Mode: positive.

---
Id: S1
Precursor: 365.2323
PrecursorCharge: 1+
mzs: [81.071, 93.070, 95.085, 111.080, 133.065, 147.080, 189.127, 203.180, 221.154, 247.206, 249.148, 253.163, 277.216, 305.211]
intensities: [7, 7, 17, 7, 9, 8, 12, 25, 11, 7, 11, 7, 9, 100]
annotation: [null, "C7H9+", "C7H11+", "C7H11O+", "C9H9O+", "C10H11O+", "C13H17O+", "C15H23+", "C14H21O2+", "C17H27O+", "C15H21O3+", null, "C18H29O2+ (C3H4O3 lost)", "C19H29O3+ (C2H4O2 lost)"]
-> Ion C21H33O5+, likely [M+H]+ of C21H32O5; structure open. Confidence 0.84. Eluted at 10.9 min.

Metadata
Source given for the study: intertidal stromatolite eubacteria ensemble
MS platform: Q Exactive
Sample metadata: setting: stromatolite barrage pool; material: pool water (dissolved organic matter); method: C18 reverse phase, positive ESI, Q Exactive; extract: methanol (100%); site: S2
Study: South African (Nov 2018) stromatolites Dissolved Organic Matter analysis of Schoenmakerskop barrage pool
